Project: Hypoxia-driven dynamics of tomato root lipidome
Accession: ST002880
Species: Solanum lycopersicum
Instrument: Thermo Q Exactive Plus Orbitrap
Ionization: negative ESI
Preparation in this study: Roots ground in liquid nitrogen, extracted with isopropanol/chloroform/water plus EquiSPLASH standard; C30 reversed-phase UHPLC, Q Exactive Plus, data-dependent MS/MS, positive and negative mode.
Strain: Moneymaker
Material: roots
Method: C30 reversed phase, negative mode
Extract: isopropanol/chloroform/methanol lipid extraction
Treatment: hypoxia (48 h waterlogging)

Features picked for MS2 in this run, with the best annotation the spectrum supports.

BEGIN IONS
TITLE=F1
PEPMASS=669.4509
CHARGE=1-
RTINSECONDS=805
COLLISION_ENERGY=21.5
78.9576 25
152.9950 37 C3H6O5P-
255.2329 88 C16H31O2-
277.2175 45 C18H29O2-
391.2258 100 C19H36O6P-
409.2369 42 C19H38O7P-
413.2106 22 C21H34O6P-
431.2187 7
669.4501 70 C37H66O8P- precursor
END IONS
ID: [M-H]- of PA 16:0_18:3, C37H67O8P (rule-based lipid annotation). Double-bond positions are not determined.

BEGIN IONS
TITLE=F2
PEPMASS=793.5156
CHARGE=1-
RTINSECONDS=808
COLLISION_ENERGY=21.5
147.0246 1
218.9784 3
225.0074 2 C6H9O7S-
243.1764 1 C17H23O-
421.0309 1
535.3403 1
793.5154 100 C41H77O12S- precursor
END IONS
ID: sulfoquinovosyldiacylglycerol; SQDG 32:0; C41H78O12S; [M-H]-. Sum composition; the individual chains are not resolved.

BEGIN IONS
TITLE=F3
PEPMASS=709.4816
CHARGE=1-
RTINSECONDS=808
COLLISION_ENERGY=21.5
78.9575 25
152.9949 51 C3H6O5P-
158.9744 9
279.2327 71 C18H31O2-
293.2490 67 C19H33O2-
389.3134 8
413.2087 12 C21H34O6P-
415.2258 50 C21H36O6P-
429.2416 69 C22H38O6P-
433.2352 18 C21H38O7P-
447.2525 24 C22H40O7P-
517.2590 9
686.0417 11
709.4825 100 C40H70O8P- precursor
END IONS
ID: PA 18:2_19:2, C40H71O8P, [M-H]-; phosphatidic acid by its class-specific fragments. Double-bond positions are not determined.

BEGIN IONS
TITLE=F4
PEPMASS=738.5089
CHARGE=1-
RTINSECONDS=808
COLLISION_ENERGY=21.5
277.2174 99 C18H29O2-
279.2331 100 C18H31O2-
281.2488 50 C18H33O2-
476.2774 5 C23H43NO7P-
478.2937 7 C23H45NO7P-
738.5086 68 C41H73NO8P- precursor
END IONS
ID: Lipid: PE 36:4 (C41H74NO8P, [M-H]-).

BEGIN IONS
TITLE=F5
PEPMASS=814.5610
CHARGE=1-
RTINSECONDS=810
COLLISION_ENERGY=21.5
269.2487 26 C17H33O2-
277.2173 80 C18H29O2-
279.2332 5 C18H31O2-
494.3257 6 C24H49NO7P-
754.5397 100 C42H77NO8P- loss of C2H4O2
END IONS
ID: Lipid: PC 17:0_18:3 (C43H80NO8P, [M+HCOO]-). Double-bond positions are not determined.

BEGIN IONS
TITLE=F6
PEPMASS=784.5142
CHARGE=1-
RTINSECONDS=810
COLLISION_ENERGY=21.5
78.9575 7
152.9947 9
255.2322 7 C16H31O2-
277.2177 17 C18H29O2-
279.2335 18 C18H31O2-
283.2635 20 C18H35O2-
391.2253 13 C19H36O6P-
413.2097 13 C21H34O6P-
415.2243 7 C21H36O6P-
419.2569 55 C21H40O6P-
437.2699 18 C24H40NO4P-•
467.4608 4 C34H59-
697.4810 100 C39H70O8P- loss of C3H5NO2
784.5122 78 C42H75NO10P- precursor
END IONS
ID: The ion is C42H75NO10P-. Class: Glycerophospholipids.

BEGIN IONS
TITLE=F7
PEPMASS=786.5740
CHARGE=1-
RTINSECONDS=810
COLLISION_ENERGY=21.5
71.0123 4
89.0230 9
101.0231 5
119.0339 11
179.0555 9 C6H11O6-
219.0328 5
560.5040 21 C36H66NO3-
578.5164 6 C36H68NO4-
699.4905 8
740.5685 100 C42H78NO9- loss of CH2O2
END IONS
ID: The ion is C43H80NO11-.

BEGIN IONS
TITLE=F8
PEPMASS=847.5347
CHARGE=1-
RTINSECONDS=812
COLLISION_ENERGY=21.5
83.0047 1
152.9943 1
241.0123 5 C6H10O8P-
269.2497 2
279.2333 2 C18H31O2-
297.0357 1
303.3036 1
405.2411 4 C20H38O6P-
471.4033 1
528.4054 1
567.2928 4 C26H48O11P-
577.2763 1
847.5345 100 C44H80O13P- precursor
END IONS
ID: phosphatidylinositol; PI 17:0_18:2; C44H81O13P; [M-H]-.

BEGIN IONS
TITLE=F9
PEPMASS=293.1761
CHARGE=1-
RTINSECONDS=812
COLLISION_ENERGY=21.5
71.0123 10
220.1459 6
221.1541 65 C14H21O2- loss of C3H4O2
236.1052 100 C13H16O4-•
293.1766 47 C17H25O4- precursor
END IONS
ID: Likely formula C17H26O4 ([M-H]-, ion C17H25O4-).
Possible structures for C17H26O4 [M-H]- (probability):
- 37% CC(C)(C)C1=CC(O)(CCC(=O)O)C=C(C(C)(C)C)C1=O
- 4% CCOC(=O)C1=CC(O)(C(C)(C)C)C(=O)C(C(C)(C)C)=C1
- 4% (3,5-ditert-butyl-4-hydroxyphenyl) 3-hydroxypropanoate, CC(C)(C)c1cc(OC(=O)CCO)cc(C(C)(C)C)c1O
- 55% none of these

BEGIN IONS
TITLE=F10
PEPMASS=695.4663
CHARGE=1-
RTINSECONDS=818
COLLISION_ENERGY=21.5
78.9576 19
152.9949 35 C3H6O5P-
277.2170 5 C18H29O2-
279.2330 98 C18H31O2-
281.2490 6 C18H33O2-
413.2094 5 C21H34O6P-
415.2256 100 C21H36O6P-
417.2417 6 C21H38O6P-
433.2357 34 C21H38O7P-
695.4658 56 C39H68O8P- precursor
END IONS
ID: Level 3: PA 18:2_18:2 | C39H69O8P | [M-H]-. Chain lengths come from the fragments; sn-positions and double-bond positions are open.

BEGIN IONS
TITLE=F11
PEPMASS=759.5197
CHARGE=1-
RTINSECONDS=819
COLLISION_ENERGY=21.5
152.9945 7
219.0456 3
253.2178 3 C16H29O2-
255.2331 6 C16H31O2-
269.2487 40 C17H33O2-
279.2331 17 C18H31O2-
293.2490 5 C19H33O2-
415.2247 3 C21H36O6P-
489.2643 2
507.2731 2 C24H44O9P-
759.5183 100 C41H76O10P- precursor
END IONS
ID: Fragments are those of a phosphatidylglycerol (or its isomer BMP). Mass fits PG 17:0_18:2, C41H77O10P, as [M-H]-. Double-bond positions are not determined.

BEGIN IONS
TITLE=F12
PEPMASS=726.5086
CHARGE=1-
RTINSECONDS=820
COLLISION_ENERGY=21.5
265.2173 7 C17H29O2-
267.2332 49 C17H31O2-
277.2174 6 C18H29O2-
279.2331 100 C18H31O2-
281.2493 5 C18H33O2-
464.2795 9 C22H43NO7P-
726.5074 49 C40H73NO8P- precursor
END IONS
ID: [M-H]- of PE 17:1_18:2, C40H74NO8P (rule-based lipid annotation).

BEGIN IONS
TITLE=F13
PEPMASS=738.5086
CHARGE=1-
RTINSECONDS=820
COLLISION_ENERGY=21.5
158.9745 4
277.2175 18 C18H29O2-
279.2329 100 C18H31O2-
281.2488 9 C18H33O2-
476.2787 4 C23H43NO7P-
738.5109 37 C41H73NO8P- precursor
END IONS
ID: Likely formula C41H74NO8P ([M-H]-, ion C41H73NO8P-). Class: Glycerophospholipids.

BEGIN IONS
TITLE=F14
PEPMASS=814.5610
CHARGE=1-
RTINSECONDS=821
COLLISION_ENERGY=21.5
269.2488 23 C17H33O2-
277.2174 75 C18H29O2-
279.2333 8 C18H31O2-
494.3263 6 C24H49NO7P-
754.5396 100 C42H77NO8P- loss of C2H4O2
END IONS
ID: Level 3: PC 17:0_18:3 | C43H80NO8P | [M+HCOO]-. Chain lengths come from the fragments; sn-positions and double-bond positions are open.

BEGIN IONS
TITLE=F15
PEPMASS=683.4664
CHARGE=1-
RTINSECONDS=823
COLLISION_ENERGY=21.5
75.9426 5
78.9576 24
152.9948 42
269.2487 76 C17H33O2-
277.2174 34 C18H29O2-
405.2411 100 C20H38O6P-
413.2101 23 C21H34O6P-
423.2521 44 C20H40O7P-
431.2213 6 C21H36O7P-
683.4662 83 C38H68O8P- precursor
END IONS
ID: Fragments are those of a phosphatidic acid. Mass fits PA 17:0_18:3, C38H69O8P, as [M-H]-. Chain lengths come from the fragments; sn-positions and double-bond positions are open.

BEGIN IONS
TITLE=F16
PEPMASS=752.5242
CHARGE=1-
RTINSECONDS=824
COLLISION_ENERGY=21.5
279.2330 75 C18H31O2-
293.2489 100 C19H33O2-
476.2779 6 C23H43NO7P-
752.5237 52 C42H75NO8P- precursor
END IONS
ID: [M-H]- of PE 18:2_19:2, C42H76NO8P (rule-based lipid annotation).

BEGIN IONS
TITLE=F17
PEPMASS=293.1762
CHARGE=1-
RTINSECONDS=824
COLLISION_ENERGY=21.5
71.0123 7
220.1456 7
221.1542 62 C14H21O2- loss of C3H4O2
236.1051 100 C13H16O4-•
236.1292 4
293.1763 43 C17H25O4- precursor
END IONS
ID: Likely formula C17H26O4 ([M-H]-, ion C17H25O4-).
Possible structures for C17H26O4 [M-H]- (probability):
- 37% CC(C)(C)C1=CC(O)(CCC(=O)O)C=C(C(C)(C)C)C1=O
- 4% CCOC(=O)C1=CC(O)(C(C)(C)C)C(=O)C(C(C)(C)C)=C1
- 4% (3,5-ditert-butyl-4-hydroxyphenyl) 3-hydroxypropanoate, CC(C)(C)c1cc(OC(=O)CCO)cc(C(C)(C)C)c1O
- 55% none of these

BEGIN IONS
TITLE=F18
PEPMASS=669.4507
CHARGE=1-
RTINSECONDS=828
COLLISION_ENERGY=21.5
70.9738 5
78.9576 20
152.9949 30 C3H6O5P-
255.2326 73 C16H31O2-
277.2182 33 C18H29O2-
389.2062 5
391.2258 100 C19H36O6P-
391.2763 4
409.2361 28 C19H38O7P-
413.2101 17 C21H34O6P-
628.2086 5
669.4507 65 C37H66O8P- precursor
END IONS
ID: [M-H]- of PA 16:0_18:3, C37H67O8P (rule-based lipid annotation).

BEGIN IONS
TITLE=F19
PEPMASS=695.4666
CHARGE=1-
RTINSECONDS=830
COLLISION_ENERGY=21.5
78.9576 21
152.9948 34
277.2157 6
279.2331 100 C18H31O2-
281.2481 6 C18H33O2-
415.2256 92 C21H36O6P-
417.2368 5
433.2361 32 C21H38O7P-
695.4668 57 C39H68O8P- precursor
END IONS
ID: Head-group and chain ions give phosphatidic acid: PA 18:2_18:2, C39H69O8P, [M-H]-.

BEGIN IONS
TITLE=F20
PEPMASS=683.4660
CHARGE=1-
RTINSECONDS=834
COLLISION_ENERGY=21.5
78.9576 20
152.9944 40
168.1364 10
219.2624 13
269.2491 96 C17H33O2-
277.2185 34
405.2406 100 C20H38O6P-
413.2092 18 C21H34O6P-
419.3519 8 C27H47O3-
423.2527 37 C20H40O7P-
497.1463 8
508.4406 8
593.9268 8
683.4634 79 C38H68O8P- precursor
END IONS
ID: Level 3: PA 17:0_18:3 | C38H69O8P | [M-H]-. Double-bond positions are not determined.

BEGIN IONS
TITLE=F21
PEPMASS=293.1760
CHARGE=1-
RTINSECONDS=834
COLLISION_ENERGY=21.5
71.0122 7
220.1458 12
221.1541 70 C14H21O2- loss of C3H4O2
236.0827 7
236.1049 100 C13H16O4-•
237.8667 5
283.8563 5
293.1760 40 C17H25O4- precursor
END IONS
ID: Likely formula C17H26O4 ([M-H]-, ion C17H25O4-).
Possible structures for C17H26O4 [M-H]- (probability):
- 37% CC(C)(C)C1=CC(O)(CCC(=O)O)C=C(C(C)(C)C)C1=O
- 4% CCOC(=O)C1=CC(O)(C(C)(C)C)C(=O)C(C(C)(C)C)=C1
- 4% (3,5-ditert-butyl-4-hydroxyphenyl) 3-hydroxypropanoate, CC(C)(C)c1cc(OC(=O)CCO)cc(C(C)(C)C)c1O
- 55% none of these

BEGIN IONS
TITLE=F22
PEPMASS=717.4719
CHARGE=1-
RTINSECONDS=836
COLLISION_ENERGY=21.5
61.0302 19 C2H5O2-
86.0912 23
255.2363 28
286.9207 25
391.2260 74 C19H36O6P-
392.9213 24
458.5268 28
525.3986 25
671.4645 100 C37H68O8P- loss of CH2O2
END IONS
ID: The ion is C38H70O10P-. Class: Glycerophospholipids.

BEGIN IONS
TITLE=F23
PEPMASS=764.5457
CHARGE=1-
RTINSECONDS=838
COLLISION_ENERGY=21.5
241.2171 66 C15H29O2-
255.2323 22 C16H31O2-
704.5236 100 C38H75NO8P- loss of C2H4O2
704.6491 4
END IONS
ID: Head-group and chain ions give phosphatidylcholine: PC 15:0_16:0, C39H78NO8P, [M+HCOO]-. Branching and the place of the chain on the backbone are not determined.

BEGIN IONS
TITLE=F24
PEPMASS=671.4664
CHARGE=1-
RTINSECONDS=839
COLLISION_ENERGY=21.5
78.9576 19
152.9948 34
255.2329 76 C16H31O2-
279.2330 35 C18H31O2-
391.2257 100 C19H36O6P-
409.2360 37 C19H38O7P-
415.2256 20 C21H36O6P-
671.4665 65 C37H68O8P- precursor
END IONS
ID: Head-group and chain ions give phosphatidic acid: PA 16:0_18:2, C37H69O8P, [M-H]-. May be an in-source fragment of F22.

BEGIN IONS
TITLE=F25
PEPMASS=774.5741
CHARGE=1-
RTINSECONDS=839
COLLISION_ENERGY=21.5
80.9539 5
89.0230 13
113.0229 5
119.0335 10
179.0558 8 C6H11O6-
219.0203 11
279.2324 10 C18H31O2-
331.8913 5
422.6723 5
548.5075 12
566.5147 8 C35H68NO4-
682.3640 5
714.4823 15
728.5671 100 C41H78NO9- loss of CH2O2
END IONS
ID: The ion is C42H80NO11-.

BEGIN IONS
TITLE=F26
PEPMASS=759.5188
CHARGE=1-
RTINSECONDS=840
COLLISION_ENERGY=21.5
152.9949 5 C3H6O5P-
269.2487 20 C17H33O2-
279.2330 52 C18H31O2-
405.2421 4 C20H38O6P-
497.2886 3 C23H46O9P-
759.5189 100 C41H76O10P- precursor
END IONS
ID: Lipid: PG 17:0_18:2 (C41H77O10P, [M-H]-). Chain lengths come from the fragments; sn-positions and double-bond positions are open.

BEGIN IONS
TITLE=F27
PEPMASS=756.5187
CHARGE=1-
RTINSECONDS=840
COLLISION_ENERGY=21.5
53.0199 4
126.8565 4
134.8188 4
240.9690 5
269.2481 26 C17H33O2-
279.2332 91 C18H31O2-
310.1599 6 C23H20N-
341.3379 5
756.5183 100 C41H75NO9P- precursor
END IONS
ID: Best ion formula, uncertain: C41H75NO9P-. Class: Glycerophospholipids.

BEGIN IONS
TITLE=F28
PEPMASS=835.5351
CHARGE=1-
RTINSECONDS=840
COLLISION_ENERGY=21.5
241.0115 4 C6H10O8P-
241.1616 2
255.2325 4 C16H31O2-
281.2499 2
301.1334 2
302.0611 2
386.6532 2
391.2254 3 C19H36O6P-
553.2803 3
586.4193 2
835.5348 100 C43H80O13P- precursor
END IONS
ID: [M-H]- of PI 16:0_18:1, C43H81O13P (rule-based lipid annotation).

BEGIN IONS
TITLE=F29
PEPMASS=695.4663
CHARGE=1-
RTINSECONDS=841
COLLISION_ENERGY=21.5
58.0173 5
62.9188 4
78.9575 23
152.9952 26 C3H6O5P-
202.9958 6 C3H8O8P-
216.1934 5
244.2012 5
279.2334 93 C18H31O2-
356.4063 5
412.1791 5
415.2254 100 C21H36O6P-
433.2337 41
695.4645 60 C39H68O8P- precursor
END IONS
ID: Level 3: PA 18:2_18:2 | C39H69O8P | [M-H]-.

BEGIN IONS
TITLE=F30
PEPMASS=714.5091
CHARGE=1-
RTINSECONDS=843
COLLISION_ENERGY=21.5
253.2173 100 C16H29O2-
279.2318 6
281.2487 43 C18H33O2-
478.2920 6
714.5072 48 C39H73NO8P- precursor
END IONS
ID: Likely formula C39H74NO8P ([M-H]-, ion C39H73NO8P-). Class: Glycerophospholipids.

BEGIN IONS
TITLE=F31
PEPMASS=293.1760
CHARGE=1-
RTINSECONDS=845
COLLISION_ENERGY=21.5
71.0124 5
220.1460 11 C14H20O2-•
221.1542 58 C14H21O2- loss of C3H4O2
236.1051 100 C13H16O4-•
293.1763 43 C17H25O4- precursor
END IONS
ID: Likely formula C17H26O4 ([M-H]-, ion C17H25O4-).
Possible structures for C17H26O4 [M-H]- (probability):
- 37% CC(C)(C)C1=CC(O)(CCC(=O)O)C=C(C(C)(C)C)C1=O
- 4% CCOC(=O)C1=CC(O)(C(C)(C)C)C(=O)C(C(C)(C)C)=C1
- 4% (3,5-ditert-butyl-4-hydroxyphenyl) 3-hydroxypropanoate, CC(C)(C)c1cc(OC(=O)CCO)cc(C(C)(C)C)c1O
- 55% none of these

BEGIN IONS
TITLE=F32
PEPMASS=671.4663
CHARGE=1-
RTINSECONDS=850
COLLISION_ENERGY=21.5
78.9576 23
152.9948 36
255.2328 73 C16H31O2-
279.2329 36 C18H31O2-
391.2256 100 C19H36O6P-
409.2361 39 C19H38O7P-
415.2255 22 C21H36O6P-
433.2365 5 C21H38O7P-
671.4661 62 C37H68O8P- precursor
END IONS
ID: Fragments are those of a phosphatidic acid. Mass fits PA 16:0_18:2, C37H69O8P, as [M-H]-.

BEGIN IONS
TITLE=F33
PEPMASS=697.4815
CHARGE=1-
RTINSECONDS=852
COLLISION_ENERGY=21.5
78.9576 35
152.9948 57
158.9747 5
219.0276 6 C4H12O8P-
279.2050 7
279.2333 86 C18H31O2-
281.2486 88 C18H33O2-
396.9097 4
415.2253 99 C21H36O6P-
417.2412 96 C21H38O6P-
433.2367 32 C21H38O7P-
435.2514 40 C21H40O7P-
697.4807 100 C39H70O8P- precursor
END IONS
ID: PA 18:1_18:2, C39H71O8P, [M-H]-; phosphatidic acid by its class-specific fragments. Double-bond positions are not determined.
